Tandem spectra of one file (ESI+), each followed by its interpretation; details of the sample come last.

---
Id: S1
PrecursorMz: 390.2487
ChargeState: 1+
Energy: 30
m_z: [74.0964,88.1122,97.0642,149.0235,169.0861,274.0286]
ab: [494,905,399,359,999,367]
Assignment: Tentative composition C19H36NO7+. Estimated probability 0.69. Retention time: 29.6 min.
Peak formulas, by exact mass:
  74.0964 C4H12N+
  88.1122 C5H14N+
  97.0642 C6H9O+
  149.0235 C8H5O3+
  169.0861 C9H13O3+

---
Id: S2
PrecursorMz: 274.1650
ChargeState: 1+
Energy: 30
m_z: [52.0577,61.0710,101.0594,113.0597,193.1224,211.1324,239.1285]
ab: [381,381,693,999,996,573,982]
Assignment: Ion C13H24NO5+, likely [M+NH4]+ of C13H20O5; structure open. Estimated probability 0.93. Retention time: 29.6 min.
Peak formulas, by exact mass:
  101.0594 C5H9O2+
  113.0597 C6H9O2+
  193.1224 C12H17O2+ (loss of CH7NO3)
  211.1324 C12H19O3+ (loss of CH5NO2)

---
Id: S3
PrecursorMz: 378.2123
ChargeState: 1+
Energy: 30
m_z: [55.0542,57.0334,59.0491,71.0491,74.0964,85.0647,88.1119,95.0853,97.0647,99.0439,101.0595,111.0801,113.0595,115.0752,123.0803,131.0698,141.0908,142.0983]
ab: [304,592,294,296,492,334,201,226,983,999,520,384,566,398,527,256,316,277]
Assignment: The ion is C17H32NO8+. Estimated probability 0.91. Retention time: 29.6 min.
Peak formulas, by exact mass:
  55.0542 C4H7+
  57.0334 C3H5O+
  59.0491 C3H7O+
  71.0491 C4H7O+
  85.0647 C5H9O+
  95.0853 C7H11+
  97.0647 C6H9O+
  99.0439 C5H7O2+
  101.0595 C5H9O2+
  111.0801 C7H11O+
  113.0595 C6H9O2+
  115.0752 C6H11O2+
  123.0803 C8H11O+
  131.0698 C6H11O3+
  141.0908 C8H13O2+

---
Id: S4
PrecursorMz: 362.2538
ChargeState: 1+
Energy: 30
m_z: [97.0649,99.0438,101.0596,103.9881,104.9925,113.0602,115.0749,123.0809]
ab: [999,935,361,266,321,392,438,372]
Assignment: The ion is C18H36NO6+. Estimated probability 0.92. Retention time: 29.6 min.
Peak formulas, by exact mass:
  97.0649 C6H9O+
  99.0438 C5H7O2+
  101.0596 C5H9O2+
  113.0602 C6H9O2+
  115.0749 C6H11O2+
  123.0809 C8H11O+

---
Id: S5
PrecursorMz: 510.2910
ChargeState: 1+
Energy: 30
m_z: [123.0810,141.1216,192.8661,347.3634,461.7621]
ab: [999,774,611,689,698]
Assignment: Unassigned. Retention time: 29.6 min.

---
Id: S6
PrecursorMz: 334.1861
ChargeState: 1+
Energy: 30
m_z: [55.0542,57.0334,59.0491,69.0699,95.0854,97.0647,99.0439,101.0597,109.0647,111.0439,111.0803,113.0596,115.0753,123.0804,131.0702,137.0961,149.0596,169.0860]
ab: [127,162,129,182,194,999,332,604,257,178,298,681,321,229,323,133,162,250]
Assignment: The ion is C15H28NO7+. Estimated probability 0.98. Retention time: 29.6 min.
Peak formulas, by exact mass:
  55.0542 C4H7+
  57.0334 C3H5O+
  59.0491 C3H7O+
  69.0699 C5H9+
  95.0854 C7H11+
  97.0647 C6H9O+
  99.0439 C5H7O2+
  101.0597 C5H9O2+
  109.0647 C7H9O+
  111.0439 C6H7O2+
  111.0803 C7H11O+
  113.0596 C6H9O2+
  115.0753 C6H11O2+
  123.0804 C8H11O+
  131.0702 C6H11O3+
  137.0961 C9H13O+
  149.0596 C9H9O2+
  169.0860 C9H13O3+

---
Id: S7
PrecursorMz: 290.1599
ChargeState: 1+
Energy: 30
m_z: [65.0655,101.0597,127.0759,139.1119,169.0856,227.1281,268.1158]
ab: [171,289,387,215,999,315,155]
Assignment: The ion is C13H24NO6+. Estimated probability 0.95. Retention time: 29.6 min.
Peak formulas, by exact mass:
  101.0597 C5H9O2+
  127.0759 C7H11O2+
  139.1119 C9H15O+
  169.0856 C9H13O3+
  227.1281 C12H19O4+ (loss of CH5NO2)

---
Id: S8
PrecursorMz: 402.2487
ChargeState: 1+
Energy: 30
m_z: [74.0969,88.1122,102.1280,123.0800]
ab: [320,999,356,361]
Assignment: The ion is C20H36NO7+. This ion alone may not settle the call. Estimated probability 0.91. Retention time: 29.6 min.
Peak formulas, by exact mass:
  74.0969 C4H12N+
  88.1122 C5H14N+
  102.1280 C6H16N+
  123.0800 C8H11O+

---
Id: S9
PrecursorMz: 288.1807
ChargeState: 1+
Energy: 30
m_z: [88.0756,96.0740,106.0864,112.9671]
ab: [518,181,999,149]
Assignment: The ion is C14H26NO5+. Estimated probability 0.90. Retention time: 29.6 min.
Peak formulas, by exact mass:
  88.0756 C4H10NO+
  106.0864 C4H12NO2+

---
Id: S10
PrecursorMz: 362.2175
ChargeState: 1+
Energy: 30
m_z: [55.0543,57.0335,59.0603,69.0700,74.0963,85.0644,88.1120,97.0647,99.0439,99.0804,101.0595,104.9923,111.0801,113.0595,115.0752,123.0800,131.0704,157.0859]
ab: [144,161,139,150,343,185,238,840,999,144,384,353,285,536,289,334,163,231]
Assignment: The ion is C17H32NO7+. Estimated probability 0.98. Retention time: 29.6 min.
Peak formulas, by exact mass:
  55.0543 C4H7+
  57.0335 C3H5O+
  69.0700 C5H9+
  85.0644 C5H9O+
  97.0647 C6H9O+
  99.0439 C5H7O2+
  99.0804 C6H11O+
  101.0595 C5H9O2+
  111.0801 C7H11O+
  113.0595 C6H9O2+
  115.0752 C6H11O2+
  123.0800 C8H11O+
  131.0704 C6H11O3+
  157.0859 C8H13O3+

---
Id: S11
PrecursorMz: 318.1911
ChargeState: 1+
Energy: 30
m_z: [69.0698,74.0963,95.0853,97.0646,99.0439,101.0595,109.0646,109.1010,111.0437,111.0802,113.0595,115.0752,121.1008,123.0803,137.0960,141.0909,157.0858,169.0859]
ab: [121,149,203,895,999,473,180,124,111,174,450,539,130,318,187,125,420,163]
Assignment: The ion is C15H28NO6+. Estimated probability 0.94. Retention time: 29.7 min.
Peak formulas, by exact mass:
  69.0698 C5H9+
  95.0853 C7H11+
  97.0646 C6H9O+
  99.0439 C5H7O2+
  101.0595 C5H9O2+
  109.0646 C7H9O+
  109.1010 C8H13+
  111.0437 C6H7O2+
  111.0802 C7H11O+
  113.0595 C6H9O2+
  115.0752 C6H11O2+
  121.1008 C9H13+
  123.0803 C8H11O+
  137.0960 C9H13O+
  141.0909 C8H13O2+
  157.0858 C8H13O3+
  169.0859 C9H13O3+

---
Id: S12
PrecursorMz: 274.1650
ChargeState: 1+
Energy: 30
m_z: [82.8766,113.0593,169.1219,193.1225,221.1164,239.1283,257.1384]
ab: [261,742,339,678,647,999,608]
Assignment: Ion C13H24NO5+, likely [M+NH4]+ of C13H20O5; structure open. Estimated probability 0.95. Retention time: 29.7 min.
Peak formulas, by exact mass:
  113.0593 C6H9O2+
  169.1219 C10H17O2+
  193.1225 C12H17O2+ (loss of CH7NO3)
  221.1164 C13H17O3+ (loss of 2 H2O + NH3)
  239.1283 C13H19O4+ (loss of H2O + NH3)
  257.1384 C13H21O5+ (loss of NH3)

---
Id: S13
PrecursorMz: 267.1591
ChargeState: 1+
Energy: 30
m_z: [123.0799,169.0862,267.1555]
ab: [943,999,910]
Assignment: The ion is C15H23O4+. Estimated probability 0.99. Retention time: 29.7 min.
Peak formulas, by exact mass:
  123.0799 C8H11O+
  169.0862 C9H13O3+ (loss of C6H10O)
  267.1555 precursor

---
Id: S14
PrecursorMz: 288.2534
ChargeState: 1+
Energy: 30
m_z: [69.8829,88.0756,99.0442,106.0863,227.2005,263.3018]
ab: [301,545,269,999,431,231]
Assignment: Lauryl diethanolamide, CCCCCCCCCCCC(=O)N(CCO)CCO or a close isomer (C16H33NO3, [M+H]+). Likely class: Fatty Acyls. Estimated probability 0.95. Retention time: 29.7 min.
Ranked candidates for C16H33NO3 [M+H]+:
  Lauryl diethanolamide, CCCCCCCCCCCC(=O)N(CCO)CCO: 0.15
  other: 0.85
Peak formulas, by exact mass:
  88.0756 C4H10NO+
  99.0442 C5H7O2+
  106.0863 C4H12NO2+
  227.2005 C14H27O2+ (loss of C2H7NO)

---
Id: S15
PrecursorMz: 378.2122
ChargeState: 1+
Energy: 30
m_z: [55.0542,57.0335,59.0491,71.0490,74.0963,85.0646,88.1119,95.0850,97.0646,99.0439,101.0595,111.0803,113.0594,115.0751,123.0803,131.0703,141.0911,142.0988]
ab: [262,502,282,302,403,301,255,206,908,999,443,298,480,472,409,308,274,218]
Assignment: The ion is C17H32NO8+. Estimated probability 0.91. Retention time: 29.7 min.
Peak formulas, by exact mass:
  55.0542 C4H7+
  57.0335 C3H5O+
  59.0491 C3H7O+
  71.0490 C4H7O+
  85.0646 C5H9O+
  95.0850 C7H11+
  97.0646 C6H9O+
  99.0439 C5H7O2+
  101.0595 C5H9O2+
  111.0803 C7H11O+
  113.0594 C6H9O2+
  115.0751 C6H11O2+
  123.0803 C8H11O+
  131.0703 C6H11O3+
  141.0911 C8H13O2+

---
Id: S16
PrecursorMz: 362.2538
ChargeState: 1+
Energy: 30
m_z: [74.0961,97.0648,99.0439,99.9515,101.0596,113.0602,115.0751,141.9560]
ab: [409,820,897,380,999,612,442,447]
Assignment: The ion is C18H36NO6+. Estimated probability 0.92. Retention time: 29.7 min.
Peak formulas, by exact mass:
  74.0961 C4H12N+
  97.0648 C6H9O+
  99.0439 C5H7O2+
  101.0596 C5H9O2+
  113.0602 C6H9O2+
  115.0751 C6H11O2+

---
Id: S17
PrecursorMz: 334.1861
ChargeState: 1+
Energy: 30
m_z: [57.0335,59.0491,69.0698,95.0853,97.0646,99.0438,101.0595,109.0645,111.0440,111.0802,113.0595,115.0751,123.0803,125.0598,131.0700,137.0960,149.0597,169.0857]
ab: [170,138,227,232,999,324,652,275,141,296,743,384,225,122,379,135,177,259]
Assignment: Ion C15H28NO7+, likely [M+NH4]+ of C15H24O7; structure open. Estimated probability 0.91. Retention time: 29.7 min.
Peak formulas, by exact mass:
  57.0335 C3H5O+
  59.0491 C3H7O+
  69.0698 C5H9+
  95.0853 C7H11+
  97.0646 C6H9O+
  99.0438 C5H7O2+
  101.0595 C5H9O2+
  109.0645 C7H9O+
  111.0440 C6H7O2+
  111.0802 C7H11O+
  113.0595 C6H9O2+
  115.0751 C6H11O2+
  123.0803 C8H11O+
  125.0598 C7H9O2+
  131.0700 C6H11O3+
  137.0960 C9H13O+
  149.0597 C9H9O2+
  169.0857 C9H13O3+

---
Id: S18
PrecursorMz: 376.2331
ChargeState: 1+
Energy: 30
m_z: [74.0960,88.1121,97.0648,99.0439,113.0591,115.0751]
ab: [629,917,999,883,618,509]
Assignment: Tentative composition C18H34NO7+. Estimated probability 0.67. Retention time: 29.7 min.
Peak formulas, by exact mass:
  74.0960 C4H12N+
  88.1121 C5H14N+
  97.0648 C6H9O+
  99.0439 C5H7O2+
  113.0591 C6H9O2+
  115.0751 C6H11O2+

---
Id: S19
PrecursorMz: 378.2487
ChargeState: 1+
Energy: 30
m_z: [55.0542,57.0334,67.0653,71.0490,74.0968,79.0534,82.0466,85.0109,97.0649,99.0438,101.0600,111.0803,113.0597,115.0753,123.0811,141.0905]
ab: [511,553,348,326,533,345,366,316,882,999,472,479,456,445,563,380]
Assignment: The ion is C18H36NO7+. Estimated probability 0.98. Retention time: 29.7 min.
Peak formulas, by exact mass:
  55.0542 C4H7+
  57.0334 C3H5O+
  71.0490 C4H7O+
  79.0534 C6H7+
  97.0649 C6H9O+
  99.0438 C5H7O2+
  101.0600 C5H9O2+
  111.0803 C7H11O+
  113.0597 C6H9O2+
  115.0753 C6H11O2+
  123.0811 C8H11O+
  141.0905 C8H13O2+

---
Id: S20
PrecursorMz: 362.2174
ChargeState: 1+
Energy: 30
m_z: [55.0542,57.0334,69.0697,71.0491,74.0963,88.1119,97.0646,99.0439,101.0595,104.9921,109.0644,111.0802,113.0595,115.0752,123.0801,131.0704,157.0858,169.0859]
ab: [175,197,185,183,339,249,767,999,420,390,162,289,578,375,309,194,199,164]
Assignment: The ion is C17H32NO7+. Estimated probability 0.98. Retention time: 29.7 min.
Peak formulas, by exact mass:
  55.0542 C4H7+
  57.0334 C3H5O+
  69.0697 C5H9+
  71.0491 C4H7O+
  97.0646 C6H9O+
  99.0439 C5H7O2+
  101.0595 C5H9O2+
  109.0644 C7H9O+
  111.0802 C7H11O+
  113.0595 C6H9O2+
  115.0752 C6H11O2+
  123.0801 C8H11O+
  131.0704 C6H11O3+
  157.0858 C8H13O3+
  169.0859 C9H13O3+

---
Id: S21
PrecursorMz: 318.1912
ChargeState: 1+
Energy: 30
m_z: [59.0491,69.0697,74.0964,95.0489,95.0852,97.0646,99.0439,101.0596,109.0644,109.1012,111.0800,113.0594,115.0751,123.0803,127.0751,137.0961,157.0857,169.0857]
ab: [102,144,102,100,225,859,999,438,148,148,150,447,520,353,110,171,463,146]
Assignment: The ion is C15H28NO6+. Estimated probability 0.98. Retention time: 29.8 min.
Peak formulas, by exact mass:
  59.0491 C3H7O+
  69.0697 C5H9+
  95.0489 C6H7O+
  95.0852 C7H11+
  97.0646 C6H9O+
  99.0439 C5H7O2+
  101.0596 C5H9O2+
  109.0644 C7H9O+
  109.1012 C8H13+
  111.0800 C7H11O+
  113.0594 C6H9O2+
  115.0751 C6H11O2+
  123.0803 C8H11O+
  127.0751 C7H11O2+
  137.0961 C9H13O+
  157.0857 C8H13O3+
  169.0857 C9H13O3+

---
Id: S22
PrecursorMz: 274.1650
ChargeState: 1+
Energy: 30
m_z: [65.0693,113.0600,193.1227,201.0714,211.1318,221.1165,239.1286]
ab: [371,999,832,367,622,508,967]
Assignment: Ion C13H24NO5+, likely [M+NH4]+ of C13H20O5; structure open. Estimated probability 0.96. Retention time: 29.8 min.
Peak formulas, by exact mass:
  113.0600 C6H9O2+
  193.1227 C12H17O2+ (loss of CH7NO3)
  211.1318 C12H19O3+ (loss of CH5NO2)
  221.1165 C13H17O3+ (loss of 2 H2O + NH3)

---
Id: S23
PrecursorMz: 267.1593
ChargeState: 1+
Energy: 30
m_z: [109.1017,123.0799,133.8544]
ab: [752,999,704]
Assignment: The ion is C15H23O4+. Estimated probability 0.95. Retention time: 29.8 min.
Peak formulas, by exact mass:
  109.1017 C8H13+
  123.0799 C8H11O+

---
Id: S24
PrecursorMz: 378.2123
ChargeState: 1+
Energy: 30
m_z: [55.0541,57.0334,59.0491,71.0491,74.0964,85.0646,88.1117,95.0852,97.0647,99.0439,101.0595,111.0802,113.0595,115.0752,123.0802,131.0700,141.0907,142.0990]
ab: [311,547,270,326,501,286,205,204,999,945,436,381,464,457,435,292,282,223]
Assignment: The ion is C17H32NO8+. Estimated probability 0.91. Retention time: 29.8 min.
Peak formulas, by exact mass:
  55.0541 C4H7+
  57.0334 C3H5O+
  59.0491 C3H7O+
  71.0491 C4H7O+
  85.0646 C5H9O+
  95.0852 C7H11+
  97.0647 C6H9O+
  99.0439 C5H7O2+
  101.0595 C5H9O2+
  111.0802 C7H11O+
  113.0595 C6H9O2+
  115.0752 C6H11O2+
  123.0802 C8H11O+
  131.0700 C6H11O3+
  141.0907 C8H13O2+

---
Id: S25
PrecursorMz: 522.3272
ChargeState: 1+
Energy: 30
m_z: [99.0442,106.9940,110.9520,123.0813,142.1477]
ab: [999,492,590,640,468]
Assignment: Unassigned. Retention time: 29.8 min.

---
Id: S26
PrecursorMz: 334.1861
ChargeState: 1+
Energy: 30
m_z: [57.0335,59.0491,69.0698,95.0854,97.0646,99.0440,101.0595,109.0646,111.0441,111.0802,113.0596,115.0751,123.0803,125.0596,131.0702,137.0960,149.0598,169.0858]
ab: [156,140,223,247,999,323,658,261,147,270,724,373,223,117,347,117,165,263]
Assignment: The ion is C15H28NO7+. Estimated probability 0.98. Retention time: 29.8 min.
Peak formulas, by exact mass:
  57.0335 C3H5O+
  59.0491 C3H7O+
  69.0698 C5H9+
  95.0854 C7H11+
  97.0646 C6H9O+
  99.0440 C5H7O2+
  101.0595 C5H9O2+
  109.0646 C7H9O+
  111.0441 C6H7O2+
  111.0802 C7H11O+
  113.0596 C6H9O2+
  115.0751 C6H11O2+
  123.0803 C8H11O+
  125.0596 C7H9O2+
  131.0702 C6H11O3+
  137.0960 C9H13O+
  149.0598 C9H9O2+
  169.0858 C9H13O3+

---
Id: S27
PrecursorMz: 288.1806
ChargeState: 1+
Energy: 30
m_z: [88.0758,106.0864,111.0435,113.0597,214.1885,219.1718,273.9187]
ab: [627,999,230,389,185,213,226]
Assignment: The ion is C14H26NO5+. Estimated probability 0.97. Retention time: 29.8 min.
Peak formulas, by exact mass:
  88.0758 C4H10NO+
  106.0864 C4H12NO2+
  111.0435 C6H7O2+
  113.0597 C6H9O2+

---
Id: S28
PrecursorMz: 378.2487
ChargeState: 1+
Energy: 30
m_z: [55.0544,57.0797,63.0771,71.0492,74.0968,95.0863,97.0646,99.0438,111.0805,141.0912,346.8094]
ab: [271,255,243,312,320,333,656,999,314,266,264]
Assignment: The ion is C18H36NO7+. Estimated probability 0.94. Retention time: 29.8 min.
Peak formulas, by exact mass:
  55.0544 C4H7+
  71.0492 C4H7O+
  74.0968 C4H12N+
  95.0863 C7H11+
  97.0646 C6H9O+
  99.0438 C5H7O2+
  111.0805 C7H11O+
  141.0912 C8H13O2+

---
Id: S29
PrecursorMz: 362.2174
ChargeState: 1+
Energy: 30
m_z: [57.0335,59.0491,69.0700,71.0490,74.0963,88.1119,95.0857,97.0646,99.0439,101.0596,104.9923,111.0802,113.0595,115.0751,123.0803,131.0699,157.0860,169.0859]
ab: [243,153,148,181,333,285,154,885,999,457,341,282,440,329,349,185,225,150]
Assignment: Tentative composition C17H32NO7+. Estimated probability 0.81. Retention time: 29.8 min.
Peak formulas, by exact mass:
  57.0335 C3H5O+
  59.0491 C3H7O+
  69.0700 C5H9+
  71.0490 C4H7O+
  95.0857 C7H11+
  97.0646 C6H9O+
  99.0439 C5H7O2+
  101.0596 C5H9O2+
  111.0802 C7H11O+
  113.0595 C6H9O2+
  115.0751 C6H11O2+
  123.0803 C8H11O+
  131.0699 C6H11O3+
  157.0860 C8H13O3+
  169.0859 C9H13O3+

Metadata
Sample origin: Caenorhabditis elegans
Mass spectrometer: Thermo Orbitrap ID-X Tribrid
Sample metadata: time: day 1 adult; genotype: osm-8(dr170) ptr-23(dr180) double mutant; medium: NGM plates with OP50, 51 mM NaCl; method: positive mode lipidomics, C18; material: whole worms (day 1 adults); sample source: C.Elegans tissue
Dataset: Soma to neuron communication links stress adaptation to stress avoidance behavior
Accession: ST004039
